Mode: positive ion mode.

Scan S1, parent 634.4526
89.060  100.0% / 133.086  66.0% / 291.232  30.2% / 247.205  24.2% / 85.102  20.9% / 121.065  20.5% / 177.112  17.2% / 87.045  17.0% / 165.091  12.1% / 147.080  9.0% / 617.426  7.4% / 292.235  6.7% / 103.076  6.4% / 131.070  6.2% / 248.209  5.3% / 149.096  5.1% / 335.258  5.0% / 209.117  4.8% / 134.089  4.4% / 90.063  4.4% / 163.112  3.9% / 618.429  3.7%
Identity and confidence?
Level 2: Nonoxynol-9 | C33H60O10 | [M+NH4]+ | CCCCCCCCCc1ccc(OCCOCCOCCOCCOCCOCCOCCOCCOCCO)cc1 A positional isomer or stereoisomer could give the same spectrum. Class: Benzenoids / Phenol ethers. It comes off at 6.6 min.
Peak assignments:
  617.426 = C33H61O10+
  335.258 = C21H35O3+ (*CCOCCOCCOc1ccc(CCCCCCCCC)cc1)
  291.232 = C19H31O2+ (*CCOCCOc1ccc(CCCCCCCCC)cc1)
  247.205 = C17H27O+ (*CCOc1ccc(CCCCCCCCC)cc1)
  209.117 = C12H17O3+
  177.112 = C8H17O4+ (*CCOCCOCCOCCO)
  165.091 = C10H13O2+
  163.112 = C11H15O+
  149.096 = C10H13O+
  147.080 = C10H11O+
  131.070 = C6H11O3+
  121.065 = C8H9O+
  89.060 = C4H9O2+ (*CCOCCO)
  87.045 = C4H7O2+
  85.102 = C6H13+ (*CCCCCC)

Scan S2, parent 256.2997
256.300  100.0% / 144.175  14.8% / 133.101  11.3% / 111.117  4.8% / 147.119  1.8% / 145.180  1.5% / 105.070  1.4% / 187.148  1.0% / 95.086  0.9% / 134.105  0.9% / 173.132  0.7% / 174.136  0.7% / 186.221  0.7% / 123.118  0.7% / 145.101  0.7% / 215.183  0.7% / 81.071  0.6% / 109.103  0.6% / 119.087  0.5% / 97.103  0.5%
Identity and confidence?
Ion formula C17H38N+; adduct and structure open. (p = 1.00). It comes off at 7.2 min.
Peak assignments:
  256.300 = C17H38N+ (precursor)
  186.221 = C12H28N+
  144.175 = C9H22N+
  111.117 = C8H15+

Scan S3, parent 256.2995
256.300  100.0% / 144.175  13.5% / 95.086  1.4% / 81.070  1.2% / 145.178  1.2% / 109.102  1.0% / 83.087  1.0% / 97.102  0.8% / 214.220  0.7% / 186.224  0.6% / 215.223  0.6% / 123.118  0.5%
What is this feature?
Ion formula C17H38N+; adduct and structure open. (p = 1.00). It comes off at 6.5 min.
Peak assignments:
  256.300 = C17H38N+ (precursor)
  144.175 = C9H22N+
  97.102 = C7H13+

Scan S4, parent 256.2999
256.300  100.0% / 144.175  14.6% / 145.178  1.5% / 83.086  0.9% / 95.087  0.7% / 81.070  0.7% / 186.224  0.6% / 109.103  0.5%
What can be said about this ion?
Ion formula C17H38N+; adduct and structure open. (p = 1.00). It comes off at 6.4 min.
Peak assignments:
  256.300 = C17H38N+ (precursor)
  144.175 = C9H22N+
  83.086 = C6H11+

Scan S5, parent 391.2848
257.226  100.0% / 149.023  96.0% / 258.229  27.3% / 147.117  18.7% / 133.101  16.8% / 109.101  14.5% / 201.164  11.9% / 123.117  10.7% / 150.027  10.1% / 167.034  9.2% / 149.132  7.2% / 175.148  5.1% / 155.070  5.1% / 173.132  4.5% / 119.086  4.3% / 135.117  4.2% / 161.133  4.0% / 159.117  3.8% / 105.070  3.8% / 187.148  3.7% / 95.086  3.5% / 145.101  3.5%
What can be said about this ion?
Ion C24H39O4+, likely [M+H]+ of C24H38O4; structure open. (p = 0.91). It comes off at 7.7 min.
Peak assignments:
  257.226 = C19H29+
  201.164 = C15H21+
  175.148 = C13H19+
  173.132 = C13H17+
  167.034 = C8H7O4+
  161.133 = C12H17+
  149.132 = C11H17+
  149.023 = C8H5O3+
  147.117 = C11H15+
  135.117 = C10H15+
  123.117 = C9H15+
  119.086 = C9H11+
  109.101 = C8H13+
Structure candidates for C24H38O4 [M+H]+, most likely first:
  CC(C)C1=CC2=CCC3C(C)(C(=O)OCCOCCO)CCCC3(C)C2CC1 5%
  CCOC(=O)C1(C)CCCC2(C)C3CCC4(C)CC3(CCC12)CC4OC(C)=O (in silico) 5%
  COC(=O)C1(C)CCCC2(C)C3CCC4CC3(CCC12)CC4(C)COC(C)=O 3%
  CCOC(=O)C1(C)CCCC2(C)C3CCC4CC3(CCC12)CC4COC(C)=O (in silico) 3%
  something else 84%

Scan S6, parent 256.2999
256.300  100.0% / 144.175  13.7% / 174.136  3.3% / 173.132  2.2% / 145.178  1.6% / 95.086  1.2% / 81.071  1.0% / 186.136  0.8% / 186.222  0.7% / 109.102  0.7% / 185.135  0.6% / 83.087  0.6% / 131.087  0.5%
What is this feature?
Ion formula C17H38N+; adduct and structure open. Class: Organonitrogen compounds. (p = 0.92). It comes off at 7.0 min.
Peak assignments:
  256.300 = C17H38N+ (precursor)
  186.222 = C12H28N+
  144.175 = C9H22N+

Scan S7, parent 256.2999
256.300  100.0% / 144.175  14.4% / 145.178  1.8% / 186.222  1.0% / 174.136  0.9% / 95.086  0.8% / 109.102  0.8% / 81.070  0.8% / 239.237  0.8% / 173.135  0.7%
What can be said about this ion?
Ion formula C17H38N+; adduct and structure open. Class: Organonitrogen compounds. (p = 1.00). It comes off at 7.1 min.
Peak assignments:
  256.300 = C17H38N+ (precursor)
  186.222 = C12H28N+
  144.175 = C9H22N+

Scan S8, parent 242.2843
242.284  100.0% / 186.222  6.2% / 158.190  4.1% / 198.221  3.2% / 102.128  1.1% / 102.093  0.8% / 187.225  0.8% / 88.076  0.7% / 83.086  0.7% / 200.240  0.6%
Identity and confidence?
Ion formula C16H36N+; adduct and structure open. Class: Organonitrogen compounds. (p = 0.99). It comes off at 7.1 min.
Peak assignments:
  242.284 = C16H36N+ (precursor)
  198.221 = C13H28N+
  186.222 = C12H28N+
  158.190 = C10H24N+
  102.128 = C6H16N+
  83.086 = C6H11+

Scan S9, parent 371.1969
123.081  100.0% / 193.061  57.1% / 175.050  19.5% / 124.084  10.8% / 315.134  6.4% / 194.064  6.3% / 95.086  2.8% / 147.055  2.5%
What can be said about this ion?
Ion C21H27N2O4+, likely [M+H]+ of C21H26N2O4; structure open. Class: Benzene and substituted derivatives. (p = 0.92). It comes off at 6.4 min.
Peak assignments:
  315.134 = C17H19N2O4+
  193.061 = C9H9N2O3+
  175.050 = C9H7N2O2+
  123.081 = C8H11O+

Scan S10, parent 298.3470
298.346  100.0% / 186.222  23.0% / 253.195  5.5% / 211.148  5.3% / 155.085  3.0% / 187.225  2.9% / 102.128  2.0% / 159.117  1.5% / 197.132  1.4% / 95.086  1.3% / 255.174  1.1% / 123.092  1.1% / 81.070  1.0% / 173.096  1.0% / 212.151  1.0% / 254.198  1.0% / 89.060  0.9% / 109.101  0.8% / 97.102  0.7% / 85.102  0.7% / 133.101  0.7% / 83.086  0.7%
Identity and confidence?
Ion formula C20H44N+; adduct and structure open. Class: Organonitrogen compounds. (p = 0.97). It comes off at 6.5 min.
Peak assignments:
  298.346 = C20H44N+ (precursor)
  186.222 = C12H28N+
  102.128 = C6H16N+

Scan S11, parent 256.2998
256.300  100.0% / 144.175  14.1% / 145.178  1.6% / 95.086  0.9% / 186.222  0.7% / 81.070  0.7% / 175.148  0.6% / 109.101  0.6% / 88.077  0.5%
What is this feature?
Ion formula C17H38N+; adduct and structure open. Class: Organonitrogen compounds. (p = 1.00). It comes off at 7.8 min.
Peak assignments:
  256.300 = C17H38N+ (precursor)
  186.222 = C12H28N+
  144.175 = C9H22N+

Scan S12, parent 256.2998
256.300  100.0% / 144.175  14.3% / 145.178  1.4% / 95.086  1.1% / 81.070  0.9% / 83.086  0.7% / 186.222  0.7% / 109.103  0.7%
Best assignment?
Ion formula C17H38N+; adduct and structure open. (p = 1.00). It comes off at 6.6 min.
Peak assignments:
  256.300 = C17H38N+ (precursor)
  186.222 = C12H28N+
  144.175 = C9H22N+
  83.086 = C6H11+

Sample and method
Species: Homo sapiens
MS platform: Q Exactive
Study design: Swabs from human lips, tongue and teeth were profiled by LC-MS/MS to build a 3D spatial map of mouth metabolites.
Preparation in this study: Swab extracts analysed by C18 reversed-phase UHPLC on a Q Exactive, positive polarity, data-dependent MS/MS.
Material: mouth swab
Method: C18 RP-UHPLC, Q Exactive, positive mode
Title: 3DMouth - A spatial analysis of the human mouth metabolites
